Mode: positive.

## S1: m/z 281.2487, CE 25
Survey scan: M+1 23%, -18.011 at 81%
81.0708 100 C6H9+
95.0866 94 C7H11+
97.1021 82 C7H13+
245.2273 76
83.0865 72 C6H11+
263.2379 64
109.1021 64 C8H13+
111.1172 47 C8H15+
161.1329 35
263.2020 34
123.1177 34 C9H15+
82.9458 32
147.1169 30
133.1021 29 C10H13+
137.1335 29 C10H17+
263.1655 28
121.1021 27 C9H13+
151.1126 24 C10H15O+
Call: The ion is C18H33O2+. tR 0.1 min.

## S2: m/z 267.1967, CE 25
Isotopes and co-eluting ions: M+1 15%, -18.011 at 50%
267.1964 100 C16H27O3+ (precursor)
249.1865 96 C16H25O2+ (H2O lost)
221.1903 28
81.0707 25 C6H9+
95.0863 24 C7H11+
203.1801 19
109.1020 18 C8H13+
239.2015 17
231.1752 15
121.1019 15 C9H13+
137.0965 15 C9H13O+
147.1174 14 C11H15+
107.0860 13 C8H11+
109.0654 13 C7H9O+
133.1016 13 C10H13+
93.0711 13 C7H9+
123.1168 12
123.0812 11 C8H11O+
Call: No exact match. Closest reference: 2-(7-hydroxy-6-methyloctyl)-2H-furan-5-one, CC(O)C(C)CCCCCC1C=CC(=O)O1 ([M+H-H2O]+ 209.1536), shifted by +58.0419 (+C3H6O). 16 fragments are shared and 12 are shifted. That gives C16H27O3+. The link is tentative. tR 0.1 min.

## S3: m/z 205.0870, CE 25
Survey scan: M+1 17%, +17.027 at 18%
149.0240 100 C8H5O3+ (C4H8 lost)
Call: The ion is C12H13O3+. tR 0.1 min.
Chance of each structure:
  4-acetyl-2-prop-2-enoxybenzaldehyde, C=CCOc1cc(C(C)=O)ccc1C=O as [M+H]+, p=7%
  Monobutyl phthalate, CCCCOC(=O)c1ccccc1C(=O)O as [M+H-H2O]+, p=3%
  none of these, p=90%

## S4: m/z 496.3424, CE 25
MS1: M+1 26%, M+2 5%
184.0741 100 C5H15NO4P+
133.0865 96
168.0029 69
309.9984 67
Call: The ion is C24H51NO7P+. tR 0.5 min.

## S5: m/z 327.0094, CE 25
98.9851 100
174.9928 35
81.0707 13 C6H9+
109.1017 13 C8H13+
97.1020 12 C7H13+
271.2277 11
95.0867 10 C7H11+
83.0863 9 C6H11+
217.1949 7
235.2052 7
135.1175 6
129.0551 5
225.2218 5
123.1173 5 C9H15+
295.2296 5
89.0604 5
111.1178 5 C8H15+
263.2013 5
Call: The ion is C9H19Cl3O4P+. tR 0.7 min.
Chance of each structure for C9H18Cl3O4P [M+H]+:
  Tris(1-chloro-2-propyl)phosphate, CC(CCl)OP(=O)(OC(C)CCl)OC(C)CCl, p=21%
  Tris(2-chloropropyl) phosphate, CC(Cl)COP(=O)(OCC(C)Cl)OCC(C)Cl, p=14%
  1-chloropropan-2-yl bis(2-chloropropyl) phosphate, CC(Cl)COP(=O)(OCC(C)Cl)OC(C)CCl, p=3%
  none of these, p=62%

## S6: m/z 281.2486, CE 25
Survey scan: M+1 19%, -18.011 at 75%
95.0865 100 C7H11+
83.0865 85 C6H11+
81.0710 82 C6H9+
97.1023 71 C7H13+
245.2276 69 C18H29+ (2 H2O lost)
109.1023 61 C8H13+
263.2356 49
82.9459 49
147.1180 42 C11H15+
263.2015 41
133.1020 40 C10H13+
111.1177 38 C8H15+
123.1179 38 C9H15+
121.1021 38 C9H13+
161.1331 31
281.2471 30 C18H33O2+ (precursor)
263.1662 29
135.1179 28 C10H15+
Call: The ion is C18H33O2+. tR 0.8 min.

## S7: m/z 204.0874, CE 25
138.0555 100 C7H8NO2+ (CH6O3 lost)
126.0556 71 C6H8NO2+ (C2H6O3 lost)
144.0661 31 C6H10NO3+ (C2H4O2 lost)
186.0765 27
84.0453 23 C4H6NO+
85.0293 22
168.0661 22 C8H10NO3+ (2 H2O lost)
204.0876 12 C8H14NO5+ (precursor)
98.0607 6 C5H8NO+
145.0501 6
158.0818 5
96.0450 4 C5H6NO+
140.0705 4
Call: C8H15NO6, seen as [M+H-H2O]+. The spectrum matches N-acetylglucosamine, CC(O)=NC1C(O)OC(CO)C(O)C1O (MSI level 2). Could also be N-Acetyl-D-Mannosamine (CC(O)=NC(C=O)C(O)C(O)C(O)CO). tR 0.9 min.

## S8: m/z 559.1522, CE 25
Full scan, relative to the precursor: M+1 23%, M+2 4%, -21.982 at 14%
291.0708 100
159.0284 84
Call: The ion is C20H24N8NaO10+. This ion alone may not settle the call. tR 0.9 min.

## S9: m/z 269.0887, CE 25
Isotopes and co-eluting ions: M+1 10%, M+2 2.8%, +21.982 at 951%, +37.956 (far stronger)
137.0464 100 C5H5N4O+ from *n1cnc2c(=O)nc[nH]c21
136.0625 5 C4H10NO4+
Call: Inosine, O=c1nc[nH]c2c1ncn2C1OC(CO)C(O)C1O; C10H12N4O5, [M+H]+. No standard was run. Class: Purine nucleosides. tR 0.9 min.
Chance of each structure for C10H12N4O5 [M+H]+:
  Inosine, O=c1nc[nH]c2c1ncn2C1OC(CO)C(O)C1O, p=91%
  none of these, p=9%

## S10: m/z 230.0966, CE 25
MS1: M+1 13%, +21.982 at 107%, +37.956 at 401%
186.1067 100 C8H16N3S+ (CO2 lost)
127.0331 88 C5H7N2S+
230.0972 45 C9H16N3O2S+ (precursor)
Call: Ergothioneine, C9H15N3O2S, [M+H]+, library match (level 2). SMILES C[N+](C)(C)C(Cc1c[nH]c(=S)[nH]1)C(=O)[O-]. tR 1.0 min.

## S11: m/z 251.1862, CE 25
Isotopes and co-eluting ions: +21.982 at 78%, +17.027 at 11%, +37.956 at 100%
117.0918 100 C6H13O2+
89.0606 79 C4H9O2+
98.9849 37
133.0867 21 C6H13O3+
87.0814 19 C5H11O+
95.0863 17 C7H11+
137.0667 16
166.9516 15
136.0624 14
103.0766 14 C5H11O2+
114.8938 14
81.0708 13 C6H9+
175.1339 12 C9H19O3+ (C3H8O2 lost)
109.1018 12 C8H13+
131.1070 11 C7H15O2+
233.1903 10
215.1800 10
121.1018 10 C9H13+
Call: Likely formula C12H26O5 ([M+H]+, ion C12H27O5+). tR 1.1 min.

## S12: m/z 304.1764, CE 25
304.1765 100 C14H26NO6+ (precursor)
227.0924 17 C11H15O5+ (C3H11NO lost)
85.0293 17 C4H5O2+
143.0709 16 C7H11O3+
125.0604 15 C7H9O2+
245.1031 15 C11H17O6+ (C3H9N lost)
161.0815 9 C7H13O4+
184.0589 2
144.1025 2 C7H14NO2+
115.0761 2 C6H11O2+
192.0403 2
172.0605 2
200.0853 2
286.1837 1
229.7547 1
111.1173 1 C8H15+
128.0717 1 C6H10NO2+
166.9512 1
Call: [M+H]+ of CAR 7:1;O2, C14H25NO6 (rule-based lipid annotation). tR 1.1 min.

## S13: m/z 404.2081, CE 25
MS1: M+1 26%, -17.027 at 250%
105.0708 100 C8H9+
121.0655 43 C8H9O+
147.0659 11 C6H11O4+
129.0558 8 C6H9O3+
267.1249 4 C14H19O5+
111.0450 4 C6H7O2+
Call: Likely formula C22H26O6 ([M+NH4]+, ion C22H30NO6+). tR 1.1 min.
Chance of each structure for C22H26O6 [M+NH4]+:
  Cc1ccc(C2OC3COC(c4ccc(C)cc4)OC3C(C(O)CO)O2)cc1, p=47%
  Cc1ccc(C2OCC(C(O)C(O)C3COC(c4ccc(C)cc4)O3)O2)cc1, p=9%
  Cc1ccccc1C1OC2COC(c3ccccc3C)OC2C(C(O)CO)O1, p=4%
  Cc1ccc(C2OCC(C3OC(c4ccc(C)cc4)OC3C(O)CO)O2)cc1, p=3%
  none of these, p=37%

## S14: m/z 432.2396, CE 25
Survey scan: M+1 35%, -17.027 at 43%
105.0707 100 C8H9+
121.0656 28 C8H9O+
119.0862 20 C9H11+
147.0656 8 C6H11O4+
387.1814 8
135.0809 8 C9H11O+
267.1227 6
129.0555 6 C6H9O3+
90.0555 5
Call: Likely formula C24H30O6 ([M+NH4]+, ion C24H34NO6+). tR 1.1 min.

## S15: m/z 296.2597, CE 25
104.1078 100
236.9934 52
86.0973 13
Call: The ion is C18H34NO2+. tR 1.5 min.

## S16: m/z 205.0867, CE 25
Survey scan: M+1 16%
149.0240 100 C8H5O3+ (C4H8 lost)
Call: The ion is C12H13O3+. tR 1.6 min.
Chance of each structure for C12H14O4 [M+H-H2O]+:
  Diethyl phthalate, CCOC(=O)c1ccccc1C(=O)OCC, p=27%
  Monobutyl phthalate, CCCCOC(=O)c1ccccc1C(=O)O, p=5%
  none of these, p=68%

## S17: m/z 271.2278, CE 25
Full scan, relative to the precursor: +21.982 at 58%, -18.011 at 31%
217.1964 100 C16H25+ (3 H2O lost)
95.0865 87 C7H11+
135.0036 85
109.1022 65 C8H13+
229.1439 64
81.0708 61 C6H9+
235.2061 60
97.1020 55 C7H13+
83.0865 54 C6H11+
123.1176 43 C9H15+
271.2282 36 C16H31O3+ (precursor)
147.1174 36 C11H15+
111.1176 35 C8H15+
113.0969 33 C7H13O+
125.0967 31 C8H13O+
161.1329 31
225.2230 30 C15H29O+ (CH2O2 lost)
121.0654 28 C8H9O+
Call: The ion is C16H31O3+. tR 1.7 min.

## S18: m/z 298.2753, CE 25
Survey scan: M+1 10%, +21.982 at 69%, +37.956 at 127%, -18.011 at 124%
104.1079 100
263.2380 62
245.2273 60
81.0706 49 C6H9+
238.9934 46
97.1022 44 C7H13+
95.0866 42 C7H11+
109.1020 38 C8H13+
280.2364 37
83.0865 37 C6H11+
298.2766 35 C18H36NO2+ (precursor)
280.2655 25 C18H34NO+ (H2O lost)
111.1174 24 C8H15+
123.1178 24 C9H15+
147.1173 20 C11H15+
121.1018 18 C9H13+
229.2293 16
179.1440 15
Call: The ion is C18H36NO2+. tR 1.8 min.

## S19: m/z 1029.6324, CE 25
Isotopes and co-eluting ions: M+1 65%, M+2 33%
104.1078 100 C5H14NO+
534.2978 90
475.2240 49
86.0975 7 C5H12N+
Call: The ion is C48H100KN2O14P2+. This ion alone may not settle the call. tR 2.1 min.

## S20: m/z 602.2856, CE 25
499.1759 100
104.1077 60 C5H14NO+
262.0824 49
203.0086 37
534.2950 29
518.3234 20
459.2523 20
475.2224 17 C19H42KNaO7P+
86.0973 15 C5H12N+
544.3393 10
419.2776 9
290.0080 8
485.2686 8
146.9824 7 C2H5NaO4P+
543.2708 7
206.0557 6
500.2418 5
540.2018 5
Call: The ion is C25H51KNNaO9P+. This ion alone may not settle the call. tR 2.1 min.

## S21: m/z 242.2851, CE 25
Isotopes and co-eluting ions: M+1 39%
242.2852 100 C16H36N+ (precursor)
85.1020 7 C6H13+
109.1021 2
238.2873 1
147.8939 1
Call: The ion is C16H36N+. tR 2.2 min.

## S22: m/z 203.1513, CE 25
203.1517 100 C8H19N4O2+ (precursor)
116.0716 22 C5H10NO2+ (C3H9N3 lost)
88.0877 19 C3H10N3+
111.0449 16 C6H7O2+ (C2H12N4 lost)
158.1302 13 C7H16N3O+ (CH3NO lost)
129.0557 12
101.0609 10 C5H9O2+
185.1341 5
95.0865 4
139.0764 4
158.0935 4 C6H12N3O2+ (C2H7N lost)
157.0529 4
147.1165 4
121.1014 3
Call: The ion is C8H19N4O2+. tR 2.3 min.
Chance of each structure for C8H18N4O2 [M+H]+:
  Symmetric dimethylarginine, CN=C(NC)NCCCC(N)C(=O)O, p=26%
  N,N-dimethylarginine, [H]N=C(NCCCC(N)C(=O)O)N(C)C, p=18%
  CCNC(N)=NCCCC(N)C(=O)O, p=8%
  none of these, p=48%

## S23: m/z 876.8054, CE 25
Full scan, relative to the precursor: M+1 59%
577.5217 100 C37H69O4+
603.5390 67 C39H71O4+
104.1076 26
81.0708 9 C6H9+
109.1021 8 C8H13+
265.2534 7
835.1986 7
97.1027 6 C7H13+
93.0262 5
Call: The ion is C55H106NO6+. Class: Glycerolipids. tR 3.0 min.

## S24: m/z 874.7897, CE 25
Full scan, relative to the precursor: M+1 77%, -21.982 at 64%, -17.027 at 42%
575.5043 100
577.5228 90 C37H69O4+
601.5203 64
228.0844 30
95.0863 23 C7H11+
83.0864 19 C6H11+
197.1773 14
213.8097 14
603.5352 14
305.7657 13
106.9910 13
641.8113 13
118.0917 12
134.9767 11
Call: [M+NH4]+ of TG 52:3, C55H100O6 (rule-based lipid annotation). tR 3.8 min.

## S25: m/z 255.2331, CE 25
95.0864 100 C7H11+
135.1174 92 C10H15+
81.0709 90 C6H9+
219.2116 85 C16H27+ (2 H2O lost)
237.1860 83
109.1019 82 C8H13+
121.1013 61 C9H13+
111.0450 55
149.1334 53
83.0863 50 C6H11+
163.1490 45
93.0704 45 C7H9+
237.1495 43
123.1171 42 C9H15+
107.0860 39 C8H11+
85.1023 38 C6H13+
97.1020 37 C7H13+
111.0814 37 C7H11O+
Call: The ion is C16H31O2+. tR 4.1 min.

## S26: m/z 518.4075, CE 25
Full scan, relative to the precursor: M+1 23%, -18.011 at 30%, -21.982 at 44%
483.3708 100 C28H51O6+ (H2O + NH3 lost)
313.2760 66 C19H37O3+
245.1396 53 C12H21O5+
227.1285 51
104.1076 29
189.1133 26 C9H17O4+
459.2477 20
125.0965 20 C8H13O+
315.0728 16
515.8635 16
497.5134 16
337.0767 16
152.0191 15
382.0872 14
212.2151 14
153.8168 13
Call: The ion is C28H56NO7+. tR 4.2 min.

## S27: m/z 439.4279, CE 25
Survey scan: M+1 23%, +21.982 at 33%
421.4175 100 C27H53N2O+ (H2O lost)
439.4279 87 C27H55N2O2+ (precursor)
422.4014 23 C27H52NO2+ (NH3 lost)
102.1284 14 C6H16N+
404.3886 9
81.0706 6 C6H9+
144.8808 5
308.3307 5
234.9280 4
88.1131 4 C5H14N+
Call: The ion is C27H55N2O2+. tR 4.3 min.

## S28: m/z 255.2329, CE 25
81.0708 100 C6H9+
95.0865 73 C7H11+
121.1020 71 C9H13+
219.2112 63
228.1460 61
83.0865 59 C6H11+
135.1175 57 C10H15+
97.1020 46 C7H13+
149.1330 42
237.1510 41
107.0862 40 C8H11+
255.2310 39 C16H31O2+ (precursor)
109.1016 39 C8H13+
219.1383 38
111.0453 37
98.9849 36
237.1852 35
93.0707 35 C7H9+
Call: The ion is C16H31O2+. tR 4.5 min.

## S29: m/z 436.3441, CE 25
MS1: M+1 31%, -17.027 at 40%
149.0241 100 C8H5O3+
167.0346 28 C8H7O4+
209.8608 9
376.1293 9
380.2889 9
Call: The ion is C26H46NO4+. tR 4.9 min.
Chance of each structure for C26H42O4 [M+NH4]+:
  Dinonyl phthalate, CCCCCCCCCOC(=O)c1ccccc1C(=O)OCCCCCCCCC, p=24%
  2-octadecoxycarbonylbenzoic acid, CCCCCCCCCCCCCCCCCCOC(=O)c1ccccc1C(=O)O, p=7%
  Octyl decyl phthalate, CCCCCCCCCCOC(=O)c1ccccc1C(=O)OCCCCCCCC, p=7%
  bis(2-ethylheptyl) benzene-1,2-dicarboxylate, CCCCCC(CC)COC(=O)c1ccccc1C(=O)OCC(CC)CCCCC, p=4%
  2-octadecan-5-yloxycarbonylbenzoic acid, CCCCCCCCCCCCCC(CCCC)OC(=O)c1ccccc1C(=O)O, p=4%
  none of these, p=54%

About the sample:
Source: Mus musculus
MS platform: Thermo Q Exactive Plus Orbitrap
This injection: genotype: wild type; method: positive mode, reversed phase C18; material: liver; treatment: normal diet; time: 16 weeks; chromatography: Reversed phase; ACQUITY UPLC CSH C18 (100 x 2.1mm,1.7um)
Data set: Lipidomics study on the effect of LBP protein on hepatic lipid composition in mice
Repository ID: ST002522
